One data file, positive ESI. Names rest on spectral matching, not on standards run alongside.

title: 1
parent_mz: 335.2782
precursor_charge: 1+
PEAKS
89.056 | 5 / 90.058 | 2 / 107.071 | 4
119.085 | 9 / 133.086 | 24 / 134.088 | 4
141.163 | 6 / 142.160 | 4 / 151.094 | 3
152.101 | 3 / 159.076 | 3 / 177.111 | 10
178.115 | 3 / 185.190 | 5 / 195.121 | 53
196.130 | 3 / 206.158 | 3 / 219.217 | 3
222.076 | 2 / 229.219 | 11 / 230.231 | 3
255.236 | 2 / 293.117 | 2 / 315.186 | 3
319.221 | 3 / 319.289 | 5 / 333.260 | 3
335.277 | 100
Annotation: C18H39O5+; most likely C18H38O5 as [M+H]+. No structure assigned. Class: Organooxygen compounds. Estimated probability 0.97. Eluted at 357 s.
Structure candidates for C18H38O5 [M+H]+, most likely first: 2-[2-[2-(2-decoxyethoxy)ethoxy]ethoxy]ethanol, CCCCCCCCCCOCCOCCOCCOCCO 0.38 | 2-[2-[2-[2-(2-methylnonoxy)ethoxy]ethoxy]ethoxy]ethanol, CCCCCCCC(C)COCCOCCOCCOCCO 0.05 | 2-[2-[2-[2-(3-methylnonoxy)ethoxy]ethoxy]ethoxy]ethanol, CCCCCCC(C)CCOCCOCCOCCOCCO 0.05 | none of these 0.52
Peaks: m/z 107.071 C4H11O3+ | m/z 119.085 C9H11+ | m/z 141.163 C10H21+ | m/z 185.190 C12H25O+ | m/z 195.121 C8H19O5+ | m/z 335.277 precursor

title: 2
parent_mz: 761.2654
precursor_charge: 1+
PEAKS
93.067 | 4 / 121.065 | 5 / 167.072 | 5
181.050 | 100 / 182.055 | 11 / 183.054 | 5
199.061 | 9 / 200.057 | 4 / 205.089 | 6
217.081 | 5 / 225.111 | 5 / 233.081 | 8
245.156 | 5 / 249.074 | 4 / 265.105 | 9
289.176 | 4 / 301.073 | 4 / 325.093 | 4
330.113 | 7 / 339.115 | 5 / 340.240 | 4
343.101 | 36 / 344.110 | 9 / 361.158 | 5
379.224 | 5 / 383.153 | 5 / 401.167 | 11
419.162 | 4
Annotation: C37H45O17+; most likely C37H44O17 as [M+H]+. No structure assigned. Class: Lignan glycosides. Estimated probability 0.92. Eluted at 216 s.
Structure candidates for C37H44O17 [M+H]+, most likely first: COc1cc(C(=O)OCC2OC(Oc3c(OC)cc(C4OCC5C(c6cc(OC)c(O)c(OC)c6)OCC45)cc3OC)C(O)C(O)C2O)cc(OC)c1O (in silico) 0.21 | none of these 0.79
Peaks: m/z 121.065 C8H9O+ | m/z 181.050 C9H9O4+ | m/z 199.061 C9H11O5+ | m/z 225.111 C12H17O4+ | m/z 233.081 C13H13O4+ | m/z 249.074 C13H13O5+ | m/z 265.105 C14H17O5+ | m/z 325.093 C15H17O8+ | m/z 339.115 C27H15+ | m/z 343.101 C15H19O9+ | m/z 361.158 C27H21O+ | m/z 379.224 C25H31O3+ | m/z 383.153 C15H27O11+ | m/z 401.167 C15H29O12+

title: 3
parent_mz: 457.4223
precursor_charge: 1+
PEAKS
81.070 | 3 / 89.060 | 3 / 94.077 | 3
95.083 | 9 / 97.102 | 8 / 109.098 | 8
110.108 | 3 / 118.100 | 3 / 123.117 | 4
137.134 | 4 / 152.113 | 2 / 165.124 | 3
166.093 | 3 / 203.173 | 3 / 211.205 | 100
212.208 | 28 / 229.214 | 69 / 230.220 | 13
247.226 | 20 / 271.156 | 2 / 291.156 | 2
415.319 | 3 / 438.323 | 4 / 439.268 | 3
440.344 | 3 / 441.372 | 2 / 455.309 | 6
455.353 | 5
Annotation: Composition C28H57O4+; not identified further. Estimated probability 0.99. Eluted at 420 s.
Peaks: m/z 97.102 C7H13+ | m/z 123.117 C9H15+ | m/z 211.205 C14H27O+ | m/z 229.214 C14H29O2+ | m/z 247.226 C14H31O3+

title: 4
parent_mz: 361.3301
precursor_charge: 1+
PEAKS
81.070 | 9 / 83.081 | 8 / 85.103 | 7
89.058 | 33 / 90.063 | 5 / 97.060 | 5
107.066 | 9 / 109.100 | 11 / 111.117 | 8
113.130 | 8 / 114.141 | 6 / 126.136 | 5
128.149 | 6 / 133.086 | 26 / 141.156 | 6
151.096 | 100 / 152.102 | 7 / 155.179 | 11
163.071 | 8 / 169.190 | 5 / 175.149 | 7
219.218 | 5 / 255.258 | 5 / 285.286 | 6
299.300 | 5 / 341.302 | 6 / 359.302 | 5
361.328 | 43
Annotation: C21H45O4+; most likely C21H44O4 as [M+H]+. No structure assigned. Class: Organooxygen compounds. Estimated probability 0.93. Eluted at 465 s.
Structure candidates for C21H44O4 [M+H]+, most likely first: 2-[2-(2-pentadecoxyethoxy)ethoxy]ethanol, CCCCCCCCCCCCCCCOCCOCCOCCO 0.44 | 1-[2-[2-(2-pentoxyethoxy)ethoxy]ethoxy]decane, CCCCCCCCCCOCCOCCOCCOCCCCC 0.04 | none of these 0.52
Peaks: m/z 81.070 C6H9+ | m/z 109.100 C8H13+ | m/z 111.117 C8H15+ | m/z 151.096 C6H15O4+ | m/z 155.179 C11H23+ | m/z 175.149 C13H19+ | m/z 361.328 precursor

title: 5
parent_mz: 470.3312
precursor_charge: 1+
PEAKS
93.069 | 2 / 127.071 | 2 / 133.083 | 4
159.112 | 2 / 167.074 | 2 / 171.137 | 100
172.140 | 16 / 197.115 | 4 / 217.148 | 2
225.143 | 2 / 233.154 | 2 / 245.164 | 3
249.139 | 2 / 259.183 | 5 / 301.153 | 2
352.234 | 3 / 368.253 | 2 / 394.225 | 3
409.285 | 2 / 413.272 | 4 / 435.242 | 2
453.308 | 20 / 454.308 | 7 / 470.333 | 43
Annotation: C22H48NO9+; most likely C22H44O9 as [M+NH4]+. No structure assigned. Class: Fatty Acyls. Estimated probability 0.95. Eluted at 297 s.
Structure candidates for C22H44O9 [M+NH4]+, most likely first: CCCCCCCC(=O)OCCOCCOCCOCCOCCOCCOCCO 0.49 | CCCCC(CC)C(=O)OCCOCCOCCOCCOCCOCCOCCO 0.25 | none of these 0.26
Peaks: m/z 171.137 C10H19O2+ | m/z 453.308 C22H45O9+ (NH3 lost) | m/z 470.333 precursor

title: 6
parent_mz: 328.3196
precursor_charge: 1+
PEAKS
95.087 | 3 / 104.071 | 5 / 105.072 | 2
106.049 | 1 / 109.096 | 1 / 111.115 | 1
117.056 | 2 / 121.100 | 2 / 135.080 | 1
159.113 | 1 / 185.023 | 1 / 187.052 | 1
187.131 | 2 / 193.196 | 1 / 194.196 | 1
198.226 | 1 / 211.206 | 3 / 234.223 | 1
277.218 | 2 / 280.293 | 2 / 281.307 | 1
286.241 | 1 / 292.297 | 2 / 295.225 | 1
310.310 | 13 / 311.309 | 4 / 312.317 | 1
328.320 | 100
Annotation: Composition C20H42NO2+; not identified further. Estimated probability 0.96. Eluted at 369 s.
Peaks: m/z 95.087 C7H11+ | m/z 104.071 C4H10NO2+ | m/z 121.100 C9H13+ | m/z 211.206 C14H27O+ | m/z 292.297 C20H38N+ (2 H2O lost) | m/z 310.310 C20H40NO+ (H2O lost) | m/z 328.320 precursor

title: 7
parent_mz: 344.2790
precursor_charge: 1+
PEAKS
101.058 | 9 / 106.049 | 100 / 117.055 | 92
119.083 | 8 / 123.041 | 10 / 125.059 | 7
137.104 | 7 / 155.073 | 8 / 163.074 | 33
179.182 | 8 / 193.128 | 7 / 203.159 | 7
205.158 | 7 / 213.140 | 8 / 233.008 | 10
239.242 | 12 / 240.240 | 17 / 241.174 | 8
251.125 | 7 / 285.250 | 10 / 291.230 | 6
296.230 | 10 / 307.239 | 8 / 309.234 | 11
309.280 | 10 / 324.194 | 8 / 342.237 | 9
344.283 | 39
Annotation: Composition C19H38NO4+; not identified further. Estimated probability 0.96. Eluted at 390 s.
Peaks: m/z 101.058 C5H9O2+ | m/z 106.049 C3H8NO3+ | m/z 117.055 C5H9O3+ | m/z 125.059 C7H9O2+ | m/z 163.074 C10H11O2+ | m/z 291.230 C19H31O2+ (2 H2O + NH3 lost)

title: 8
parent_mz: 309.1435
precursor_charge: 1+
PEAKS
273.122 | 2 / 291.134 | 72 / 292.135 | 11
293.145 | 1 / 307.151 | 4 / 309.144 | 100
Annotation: Best ion formula, uncertain: C15H21N2O5+. Estimated probability 0.87. Eluted at 192 s.
Peaks: m/z 291.134 C15H19N2O4+ (H2O lost) | m/z 309.144 precursor

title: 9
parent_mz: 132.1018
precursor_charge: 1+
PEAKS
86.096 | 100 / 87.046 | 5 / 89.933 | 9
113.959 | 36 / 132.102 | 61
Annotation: C6H14NO2+; most likely C6H13NO2 as [M+H]+. No structure assigned. Class: Carboxylic acids and derivatives. Estimated probability 0.98. Eluted at 63 s.
Structure candidates for C6H13NO2 [M+H]+, most likely first: Isoleucine, CCC(C)C(N)C(=O)O 0.14 | none of these 0.86
Peaks: m/z 86.096 C5H12N+ (CH2O2 lost) | m/z 132.102 precursor

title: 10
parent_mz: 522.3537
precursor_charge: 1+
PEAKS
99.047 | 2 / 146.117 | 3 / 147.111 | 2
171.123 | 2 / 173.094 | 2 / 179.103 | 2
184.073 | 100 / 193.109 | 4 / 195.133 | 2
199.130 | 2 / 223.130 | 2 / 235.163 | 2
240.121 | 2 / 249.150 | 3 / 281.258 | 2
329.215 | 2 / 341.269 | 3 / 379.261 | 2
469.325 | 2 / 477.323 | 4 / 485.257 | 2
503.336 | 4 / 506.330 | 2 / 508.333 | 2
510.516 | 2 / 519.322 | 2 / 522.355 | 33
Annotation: Composition C26H53NO7P+; not identified further. Class: Glycerophospholipids. Estimated probability 0.98. Eluted at 355 s.
Peaks: m/z 184.073 C5H15NO4P+ | m/z 522.355 precursor

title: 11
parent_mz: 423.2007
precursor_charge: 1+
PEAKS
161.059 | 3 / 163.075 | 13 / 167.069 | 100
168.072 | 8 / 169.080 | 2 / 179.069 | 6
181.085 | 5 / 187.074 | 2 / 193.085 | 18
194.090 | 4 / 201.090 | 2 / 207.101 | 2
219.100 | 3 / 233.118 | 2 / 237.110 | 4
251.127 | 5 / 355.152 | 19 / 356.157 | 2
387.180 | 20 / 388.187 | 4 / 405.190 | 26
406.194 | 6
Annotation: Composition C22H31O8+; not identified further. Class: Dibenzylbutane lignans. Estimated probability 1.00. Eluted at 181 s.
Peaks: m/z 163.075 C10H11O2+ | m/z 167.069 C9H11O3+ | m/z 179.069 C10H11O3+ | m/z 181.085 C10H13O3+ | m/z 193.085 C11H13O3+ | m/z 237.110 C13H17O4+ | m/z 251.127 C14H19O4+ | m/z 355.152 C21H23O5+ (CH8O3 lost) | m/z 387.180 C22H27O6+ (2 H2O lost) | m/z 405.190 C22H29O7+ (H2O lost)

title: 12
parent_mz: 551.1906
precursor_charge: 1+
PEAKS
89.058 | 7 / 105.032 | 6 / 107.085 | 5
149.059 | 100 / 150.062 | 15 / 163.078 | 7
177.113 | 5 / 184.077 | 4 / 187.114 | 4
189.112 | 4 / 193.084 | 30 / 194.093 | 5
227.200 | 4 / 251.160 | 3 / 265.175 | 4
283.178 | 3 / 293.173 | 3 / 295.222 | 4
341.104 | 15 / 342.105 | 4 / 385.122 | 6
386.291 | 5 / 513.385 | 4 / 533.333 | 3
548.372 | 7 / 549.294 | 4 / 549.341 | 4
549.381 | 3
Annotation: C30H31O10+; most likely C30H30O10 as [M+H]+. No structure assigned. Class: Benzene and substituted derivatives. Estimated probability 0.92. Eluted at 364 s.
Structure candidates for C30H30O10 [M+H]+, most likely first: O=C(OCCOCCOC(=O)c1ccccc1C(=O)OCCOCCOC(=O)c1ccccc1)c1ccccc1 (in silico) 0.22 | none of these 0.78
Peaks: m/z 105.032 C7H5O+ | m/z 107.085 C8H11+ | m/z 149.059 C9H9O2+ | m/z 177.113 C8H17O4+ | m/z 189.112 C9H17O4+ | m/z 193.084 C11H13O3+ | m/z 341.104 C19H17O6+ | m/z 385.122 C28H17O2+

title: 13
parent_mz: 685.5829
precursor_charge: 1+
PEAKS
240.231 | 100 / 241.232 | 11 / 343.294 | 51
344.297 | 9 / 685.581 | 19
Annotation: Composition C38H77N4O6+; not identified further. Estimated probability 0.97. Eluted at 278 s.
Peaks: m/z 240.231 C15H30NO+ | m/z 343.294 C19H39N2O3+ | m/z 685.581 precursor

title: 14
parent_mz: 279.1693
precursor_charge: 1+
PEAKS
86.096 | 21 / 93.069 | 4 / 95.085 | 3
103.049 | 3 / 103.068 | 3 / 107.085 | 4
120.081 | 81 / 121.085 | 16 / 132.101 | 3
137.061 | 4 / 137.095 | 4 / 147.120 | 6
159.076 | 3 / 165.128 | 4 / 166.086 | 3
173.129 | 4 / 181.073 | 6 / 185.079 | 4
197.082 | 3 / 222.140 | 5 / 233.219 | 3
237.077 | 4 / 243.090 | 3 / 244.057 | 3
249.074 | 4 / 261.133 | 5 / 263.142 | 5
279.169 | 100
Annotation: C15H23N2O3+; most likely C15H22N2O3 as [M+H]+. No structure assigned. Class: Carboxylic acids and derivatives. Estimated probability 0.94. Eluted at 158 s.
Peaks: m/z 86.096 C5H12N+ | m/z 93.069 C7H9+ | m/z 95.085 C7H11+ | m/z 103.049 C3H7N2O2+ | m/z 107.085 C8H11+ | m/z 120.081 C8H10N+ | m/z 132.101 C6H14NO2+ | m/z 137.061 C8H9O2+ | m/z 137.095 C9H13O+ | m/z 159.076 C6H11N2O3+ | m/z 165.128 C11H17O+ | m/z 173.129 C8H17N2O2+ | m/z 279.169 precursor

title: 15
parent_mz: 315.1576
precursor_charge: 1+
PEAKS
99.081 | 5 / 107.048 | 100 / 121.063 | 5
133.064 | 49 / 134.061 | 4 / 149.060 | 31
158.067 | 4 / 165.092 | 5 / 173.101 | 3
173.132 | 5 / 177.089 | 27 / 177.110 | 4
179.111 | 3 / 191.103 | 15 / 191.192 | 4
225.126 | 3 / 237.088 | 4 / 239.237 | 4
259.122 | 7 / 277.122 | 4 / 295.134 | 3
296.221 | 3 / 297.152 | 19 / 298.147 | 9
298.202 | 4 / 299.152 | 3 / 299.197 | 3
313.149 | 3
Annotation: C19H23O4+; most likely C19H22O4 as [M+H]+. No structure assigned. Estimated probability 0.92. Eluted at 221 s.
Peaks: m/z 99.081 C6H11O+ | m/z 107.048 C7H7O+ | m/z 133.064 C9H9O+ | m/z 149.060 C9H9O2+ | m/z 173.132 C13H17+

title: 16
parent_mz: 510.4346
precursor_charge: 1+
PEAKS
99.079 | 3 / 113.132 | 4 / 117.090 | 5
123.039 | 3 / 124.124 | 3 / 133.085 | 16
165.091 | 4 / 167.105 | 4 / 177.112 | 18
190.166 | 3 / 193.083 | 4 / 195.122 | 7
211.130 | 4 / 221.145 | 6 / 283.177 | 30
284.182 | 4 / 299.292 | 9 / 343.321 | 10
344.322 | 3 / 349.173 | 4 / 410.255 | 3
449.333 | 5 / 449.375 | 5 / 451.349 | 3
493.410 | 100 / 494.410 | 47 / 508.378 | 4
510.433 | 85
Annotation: Composition C27H60NO7+; not identified further. Another ion of the same compound would help confirm this. Estimated probability 0.96. Eluted at 462 s.
Peaks: m/z 117.090 C6H13O2+ | m/z 195.122 C8H19O5+ | m/z 493.410 C27H57O7+ (NH3 lost) | m/z 510.433 precursor

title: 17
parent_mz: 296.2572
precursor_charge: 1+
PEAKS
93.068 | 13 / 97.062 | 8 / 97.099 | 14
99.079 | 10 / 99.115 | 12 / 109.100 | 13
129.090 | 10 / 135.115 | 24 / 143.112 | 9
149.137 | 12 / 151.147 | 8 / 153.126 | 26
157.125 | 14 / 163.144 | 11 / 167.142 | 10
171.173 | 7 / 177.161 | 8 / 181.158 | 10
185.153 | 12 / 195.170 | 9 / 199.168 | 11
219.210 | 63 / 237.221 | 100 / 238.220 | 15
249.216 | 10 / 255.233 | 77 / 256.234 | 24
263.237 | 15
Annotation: Composition C18H34NO2+; not identified further. Another ion of the same compound would help confirm this. Estimated probability 0.97. Eluted at 431 s.
Peaks: m/z 99.079 C6H11O+ | m/z 109.100 C8H13+ | m/z 129.090 C7H13O2+ | m/z 135.115 C10H15+ | m/z 151.147 C11H19+ | m/z 153.126 C10H17O+ | m/z 167.142 C11H19O+ | m/z 171.173 C11H23O+ | m/z 181.158 C12H21O+ | m/z 185.153 C11H21O2+ | m/z 199.168 C12H23O2+ (C6H11N lost) | m/z 219.210 C16H27+ (C2H7NO2 lost) | m/z 237.221 C16H29O+ (C2H5NO lost) | m/z 255.233 C16H31O2+ (C2H3N lost)

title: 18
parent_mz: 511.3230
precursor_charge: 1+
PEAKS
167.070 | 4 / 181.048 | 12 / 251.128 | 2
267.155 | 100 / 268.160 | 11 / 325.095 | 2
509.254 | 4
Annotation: Composition C26H48NaO8+; not identified further. Estimated probability 0.98. Eluted at 181 s.
Peaks: m/z 181.048 C9H9O4+ | m/z 267.155 C13H24NaO4+

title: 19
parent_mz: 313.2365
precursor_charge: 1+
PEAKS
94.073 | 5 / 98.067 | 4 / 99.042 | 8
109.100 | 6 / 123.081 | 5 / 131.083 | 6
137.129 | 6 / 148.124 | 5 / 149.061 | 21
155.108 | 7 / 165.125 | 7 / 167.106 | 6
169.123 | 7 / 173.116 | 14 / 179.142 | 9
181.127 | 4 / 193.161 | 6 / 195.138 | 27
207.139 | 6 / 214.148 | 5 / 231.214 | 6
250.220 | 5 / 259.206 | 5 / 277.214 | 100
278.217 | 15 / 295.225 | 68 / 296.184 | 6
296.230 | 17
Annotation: Composition C18H33O4+; not identified further. Estimated probability 1.00. Eluted at 251 s.
Peaks: m/z 109.100 C8H13+ | m/z 123.081 C8H11O+ | m/z 167.106 C10H15O2+ | m/z 169.123 C10H17O2+ | m/z 173.116 C9H17O3+ | m/z 179.142 C12H19O+ | m/z 195.138 C12H19O2+ | m/z 259.206 C18H27O+ (3 H2O lost) | m/z 277.214 C18H29O2+ (2 H2O lost) | m/z 295.225 C18H31O3+ (H2O lost)

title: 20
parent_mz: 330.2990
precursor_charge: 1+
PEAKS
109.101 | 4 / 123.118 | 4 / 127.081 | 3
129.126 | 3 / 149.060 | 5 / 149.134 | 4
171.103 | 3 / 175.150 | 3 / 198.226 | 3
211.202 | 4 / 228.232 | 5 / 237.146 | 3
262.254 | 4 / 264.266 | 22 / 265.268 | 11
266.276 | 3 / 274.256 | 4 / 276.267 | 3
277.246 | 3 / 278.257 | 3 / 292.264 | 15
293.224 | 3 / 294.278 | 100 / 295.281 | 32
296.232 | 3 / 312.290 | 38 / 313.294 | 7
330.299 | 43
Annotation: C19H40NO3+; most likely C19H39NO3 as [M+H]+. No structure assigned. Estimated probability 0.93. Eluted at 311 s.
Peaks: m/z 228.232 C14H30NO+ | m/z 262.254 C18H32N+ (CH8O3 lost) | m/z 264.266 C18H34N+ (CH6O3 lost) | m/z 294.278 C19H36NO+ (2 H2O lost) | m/z 312.290 C19H38NO2+ (H2O lost) | m/z 330.299 precursor

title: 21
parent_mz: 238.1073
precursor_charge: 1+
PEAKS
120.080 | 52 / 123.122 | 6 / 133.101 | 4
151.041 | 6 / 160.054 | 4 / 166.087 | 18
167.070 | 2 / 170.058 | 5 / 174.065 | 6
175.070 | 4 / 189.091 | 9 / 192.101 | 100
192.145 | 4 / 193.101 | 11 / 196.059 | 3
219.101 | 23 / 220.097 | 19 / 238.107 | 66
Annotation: C12H16NO4+; most likely C12H15NO4 as [M+H]+. No structure assigned. Class: Carboxylic acids and derivatives. Estimated probability 0.92. Eluted at 166 s.
Peaks: m/z 120.080 C8H10N+ | m/z 166.087 C9H12NO2+ (C3H4O2 lost) | m/z 170.058 C11H8NO+ (CH8O3 lost) | m/z 192.101 C11H14NO2+ (CH2O2 lost) | m/z 220.097 C12H14NO3+ (H2O lost) | m/z 238.107 precursor

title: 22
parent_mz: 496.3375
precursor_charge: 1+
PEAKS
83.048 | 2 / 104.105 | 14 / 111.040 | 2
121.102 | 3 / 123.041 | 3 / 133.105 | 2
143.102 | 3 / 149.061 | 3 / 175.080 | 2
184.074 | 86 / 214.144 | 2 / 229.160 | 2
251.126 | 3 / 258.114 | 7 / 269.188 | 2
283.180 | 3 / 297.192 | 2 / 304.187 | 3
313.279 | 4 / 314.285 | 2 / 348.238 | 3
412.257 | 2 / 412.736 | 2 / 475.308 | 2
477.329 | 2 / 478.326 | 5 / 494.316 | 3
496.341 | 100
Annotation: [M]+ of C24H51NO7P. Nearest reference: LPC 16:0; the fit is partial. Class: lysophosphatidylcholine. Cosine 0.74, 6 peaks. Eluted at 352 s.
Peaks: m/z 478.326 C24H49NO6P+ (H2O lost) | m/z 496.341 precursor

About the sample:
Organism: Homo sapiens
Instrument: maXis
Preparation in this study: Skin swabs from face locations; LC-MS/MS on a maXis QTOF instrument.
Material: facial skin swab
Treatment: Colgate facial cleanser
Time: day 1, 4 hours after first use
Project: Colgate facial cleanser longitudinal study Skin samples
